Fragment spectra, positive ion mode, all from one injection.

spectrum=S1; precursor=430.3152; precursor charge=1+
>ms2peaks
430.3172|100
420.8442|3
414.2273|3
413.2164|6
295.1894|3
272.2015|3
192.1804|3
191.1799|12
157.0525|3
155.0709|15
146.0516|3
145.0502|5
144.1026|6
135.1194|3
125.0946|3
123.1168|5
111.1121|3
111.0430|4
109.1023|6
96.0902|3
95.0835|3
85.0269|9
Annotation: Lipid: CAR 16:1;O2 (C23H43NO6, [M+H]+). Eluted at 4.2 min.
Peaks: 85.0269: C4H5O2+ | 109.1023: C8H13+ | 111.0430: C6H7O2+ | 123.1168: C9H15+ | 125.0946: C8H13O+ | 144.1026: C7H14NO2+ | 145.0502: C6H9O4+ | 155.0709: C8H11O3+ | 191.1799: C14H23+ | 430.3172: precursor

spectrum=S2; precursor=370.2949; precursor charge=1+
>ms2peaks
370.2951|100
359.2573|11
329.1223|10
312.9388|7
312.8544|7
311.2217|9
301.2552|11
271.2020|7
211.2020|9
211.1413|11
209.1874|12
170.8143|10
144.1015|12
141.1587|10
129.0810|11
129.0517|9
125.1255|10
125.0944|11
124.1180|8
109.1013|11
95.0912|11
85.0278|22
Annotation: [M+H]+ of CAR 14:1, C21H39NO4 (rule-based lipid annotation). Double-bond position and branching are not determined. Eluted at 5.6 min.
Peaks: 85.0278: C4H5O2+ | 109.1013: C8H13+ | 144.1015: C7H14NO2+ | 311.2217: C18H31O4+ loss of C3H9N | 370.2951: precursor

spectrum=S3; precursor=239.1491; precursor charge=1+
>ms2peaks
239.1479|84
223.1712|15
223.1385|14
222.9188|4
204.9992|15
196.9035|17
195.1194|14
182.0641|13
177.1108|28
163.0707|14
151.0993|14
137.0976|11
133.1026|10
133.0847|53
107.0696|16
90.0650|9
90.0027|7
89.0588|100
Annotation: Likely formula C10H22O6 ([M+H]+, ion C10H23O6+). Confidence 0.93. Eluted at 1.9 min.
Candidates for C10H22O6 [M+H]+, with the chance of each: pentaethylene glycol, OCCOCCOCCOCCOCCO, p=41% | none of these, p=59%
Peaks: 89.0588: C4H9O2+ | 107.0696: C4H11O3+ | 133.0847: C6H13O3+ | 177.1108: C8H17O4+ loss of C2H6O2 | 239.1479: precursor

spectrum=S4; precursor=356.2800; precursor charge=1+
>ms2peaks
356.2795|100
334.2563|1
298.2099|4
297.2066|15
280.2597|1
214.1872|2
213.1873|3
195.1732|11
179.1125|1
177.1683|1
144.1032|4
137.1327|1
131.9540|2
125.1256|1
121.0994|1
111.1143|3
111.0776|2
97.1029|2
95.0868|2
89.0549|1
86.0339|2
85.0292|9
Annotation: Lipid: CAR 13:1 (C20H37NO4, [M+H]+). Eluted at 5.1 min.
Peaks: 85.0292: C4H5O2+ | 95.0868: C7H11+ | 137.1327: C10H17+ | 144.1032: C7H14NO2+ | 195.1732: C13H23O+ | 297.2066: C17H29O4+ loss of C3H9N | 356.2795: precursor

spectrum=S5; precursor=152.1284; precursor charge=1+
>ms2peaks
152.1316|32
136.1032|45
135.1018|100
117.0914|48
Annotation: Likely formula C6H14O3 ([M+NH4]+, ion C6H18NO3+). Confidence 0.98. Eluted at 1.4 min.
Candidates for C6H14O3 [M+NH4]+, with the chance of each: 1,1'-oxydi-2-propanol, CC(O)COCC(C)O, p=14% | 2-(2-Ethoxyethoxy)ethanol, CCOCCOCCO, p=11% | none of these, p=75%
Peaks: 117.0914: C6H13O2+ loss of H2O + NH3 | 135.1018: C6H15O3+ loss of NH3

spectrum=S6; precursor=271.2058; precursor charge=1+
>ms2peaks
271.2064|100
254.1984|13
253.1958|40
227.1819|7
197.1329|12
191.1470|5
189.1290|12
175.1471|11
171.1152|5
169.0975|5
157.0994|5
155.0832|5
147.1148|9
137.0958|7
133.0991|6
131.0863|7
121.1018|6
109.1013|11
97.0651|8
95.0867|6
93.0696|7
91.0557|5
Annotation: Composition C19H27O+; not identified further. Class: Steroids and steroid derivatives. Confidence 0.99. Eluted at 4.1 min.
Candidates, with the chance of each: CC12CCC3C(=CC=C4CCCCC43C)C1CCC2=O as [M+H]+, p=29% | Dehydroepiandrosterone, CC12CCC3C(CC=C4CC(O)CCC43C)C1CCC2=O as [M+H-H2O]+, p=5% | none of these, p=66%
Peaks: 93.0696: C7H9+ | 95.0867: C7H11+ | 97.0651: C6H9O+ | 109.1013: C8H13+ | 121.1018: C9H13+ | 131.0863: C10H11+ | 137.0958: C9H13O+ | 171.1152: C13H15+ | 175.1471: C13H19+ loss of C6H8O | 197.1329: C15H17+ loss of C4H10O | 253.1958: C19H25+ loss of H2O | 271.2064: precursor

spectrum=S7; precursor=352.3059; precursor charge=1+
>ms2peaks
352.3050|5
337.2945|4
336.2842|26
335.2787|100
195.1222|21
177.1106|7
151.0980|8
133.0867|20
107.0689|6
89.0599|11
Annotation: Likely formula C18H38O5 ([M+NH4]+, ion C18H42NO5+). Confidence 0.92. Eluted at 6.1 min.
Candidates for C18H38O5 [M+NH4]+, with the chance of each: 2-[2-[2-(2-decoxyethoxy)ethoxy]ethoxy]ethanol, CCCCCCCCCCOCCOCCOCCOCCO, p=49% | 2-[2-[2-[2-(2-methylnonoxy)ethoxy]ethoxy]ethoxy]ethanol, CCCCCCCC(C)COCCOCCOCCOCCO, p=6% | 2-[2-[2-[2-(8-methylnonoxy)ethoxy]ethoxy]ethoxy]ethanol, CC(C)CCCCCCCOCCOCCOCCOCCO, p=6% | 2-[2-[2-[2-(2-propylheptoxy)ethoxy]ethoxy]ethoxy]ethanol, CCCCCC(CCC)COCCOCCOCCOCCO, p=4% | none of these, p=35%
Peaks: 107.0689: C4H11O3+ | 195.1222: C8H19O5+ | 335.2787: C18H39O5+ loss of NH3 | 352.3050: precursor

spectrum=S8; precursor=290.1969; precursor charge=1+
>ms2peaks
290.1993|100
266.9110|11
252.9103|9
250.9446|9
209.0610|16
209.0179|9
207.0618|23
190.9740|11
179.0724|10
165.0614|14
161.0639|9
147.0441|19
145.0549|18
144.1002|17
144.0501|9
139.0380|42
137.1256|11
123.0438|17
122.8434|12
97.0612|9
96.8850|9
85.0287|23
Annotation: Fragments are those of a acylcarnitine. Mass fits CAR 7:0;O, C14H27NO5, as [M+H]+. Eluted at 2.2 min.
Peaks: 85.0287: C4H5O2+ | 123.0438: C7H7O2+ | 139.0380: C7H7O3+ | 147.0441: C9H7O2+ | 290.1993: precursor

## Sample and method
Sample origin: Homo sapiens
Mass spectrometer: maXis
This injection: method: C18 positive ESI, maXis Q-TOF; treatment: personal products resumed; material: skin swab, Armpit; time: week 9; clinical group: healthy
Data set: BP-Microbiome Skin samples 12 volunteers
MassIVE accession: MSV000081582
